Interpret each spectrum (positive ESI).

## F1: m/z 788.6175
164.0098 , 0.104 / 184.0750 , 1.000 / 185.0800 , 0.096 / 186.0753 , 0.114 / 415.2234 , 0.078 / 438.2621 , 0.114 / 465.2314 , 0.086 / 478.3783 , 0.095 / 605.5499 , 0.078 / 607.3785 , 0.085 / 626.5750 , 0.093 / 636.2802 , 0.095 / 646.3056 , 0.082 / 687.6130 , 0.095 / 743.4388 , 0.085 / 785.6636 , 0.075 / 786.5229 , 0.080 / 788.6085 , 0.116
phosphatidylcholine; PC 36:1; C44H86NO8P; [M+H]+. Eluted at 425 s.
Fragment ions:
  m/z 164.0098 C4H7NO4P+
  m/z 184.0750 C12H10NO+
  m/z 186.0753 C8H12NO4+
  m/z 438.2621 C20H41NO7P+
  m/z 605.5499 C39H73O4+
  m/z 788.6085 C44H87NO8P+ precursor

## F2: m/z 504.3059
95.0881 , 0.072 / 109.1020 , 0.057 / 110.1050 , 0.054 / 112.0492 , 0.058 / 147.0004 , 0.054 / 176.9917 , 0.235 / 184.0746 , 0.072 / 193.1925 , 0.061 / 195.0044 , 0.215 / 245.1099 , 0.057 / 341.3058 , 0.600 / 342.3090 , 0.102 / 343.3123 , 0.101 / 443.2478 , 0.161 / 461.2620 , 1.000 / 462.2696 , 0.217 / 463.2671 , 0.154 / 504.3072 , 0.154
Tentative: LPE 18:0 (C23H48NO7P, [M+Na]+). The spectrum gives chain length, not branching or attachment site. Eluted at 442 s.
Fragment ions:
  m/z 109.1020 C8H13+
  m/z 176.9917 C3H7NaO5P+
  m/z 341.3058 C21H41O3+
  m/z 461.2620 C21H43NaO7P+
  m/z 504.3072 C23H48NNaO7P+ precursor

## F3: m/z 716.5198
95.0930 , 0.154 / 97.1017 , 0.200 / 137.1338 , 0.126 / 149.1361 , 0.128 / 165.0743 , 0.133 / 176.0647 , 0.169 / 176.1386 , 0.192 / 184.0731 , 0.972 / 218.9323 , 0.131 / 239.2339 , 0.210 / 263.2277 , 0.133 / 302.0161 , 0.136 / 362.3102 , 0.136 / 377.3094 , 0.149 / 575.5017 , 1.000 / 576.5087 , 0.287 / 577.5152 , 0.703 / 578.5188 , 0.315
Ion formula C39H75NO8P+; adduct and structure open. Likely class: Glycerophospholipids. Estimated probability 0.91. Eluted at 483 s.
Fragment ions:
  m/z 97.1017 C7H13+
  m/z 137.1338 C10H17+
  m/z 184.0731 C5H15NO4P+
  m/z 575.5017 C37H67O4+
  m/z 576.5087 C33H71NO4P+

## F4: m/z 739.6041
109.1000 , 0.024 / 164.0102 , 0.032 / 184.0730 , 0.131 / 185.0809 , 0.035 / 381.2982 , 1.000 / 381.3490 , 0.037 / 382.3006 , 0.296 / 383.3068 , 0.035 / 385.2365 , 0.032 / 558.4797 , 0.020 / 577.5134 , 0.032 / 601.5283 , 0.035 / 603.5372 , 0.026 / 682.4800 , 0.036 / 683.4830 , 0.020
Ion formula C42H84NaO8+; adduct and structure open. Estimated probability 0.96. Eluted at 552 s.

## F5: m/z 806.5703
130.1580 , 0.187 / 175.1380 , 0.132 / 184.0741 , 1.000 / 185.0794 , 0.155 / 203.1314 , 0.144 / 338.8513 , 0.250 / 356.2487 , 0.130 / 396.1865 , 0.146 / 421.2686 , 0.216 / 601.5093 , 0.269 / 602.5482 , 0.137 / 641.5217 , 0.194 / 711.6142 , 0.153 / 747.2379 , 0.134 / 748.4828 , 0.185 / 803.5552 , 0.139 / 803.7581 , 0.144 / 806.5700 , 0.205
Lipid: PC 38:6 (C46H80NO8P, [M+H]+). Eluted at 656 s.
Fragment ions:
  m/z 130.1580 C8H20N+
  m/z 184.0741 C5H15NO4P+
  m/z 806.5700 C46H81NO8P+ precursor

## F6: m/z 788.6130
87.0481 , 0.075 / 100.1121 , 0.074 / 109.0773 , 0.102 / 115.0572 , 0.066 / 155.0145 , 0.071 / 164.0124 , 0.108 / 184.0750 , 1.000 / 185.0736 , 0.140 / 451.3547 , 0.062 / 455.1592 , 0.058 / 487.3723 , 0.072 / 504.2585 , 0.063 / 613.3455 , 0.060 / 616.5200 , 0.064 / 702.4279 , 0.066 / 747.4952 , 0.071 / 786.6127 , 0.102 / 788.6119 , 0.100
[M+H]+ of PC 36:1, C44H86NO8P (rule-based lipid annotation). Eluted at 657 s.
Fragment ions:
  m/z 100.1121 C6H14N+
  m/z 451.3547 C24H52O5P+
  m/z 788.6119 C44H87NO8P+ precursor

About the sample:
Source given for the study: Homo sapiens
Mass spectrometer: maXis
Preparation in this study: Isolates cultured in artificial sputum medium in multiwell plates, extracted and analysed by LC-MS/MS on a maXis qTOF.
Material: culture
Medium: artificial sputum medium
Data set: CF Strains ASM Media
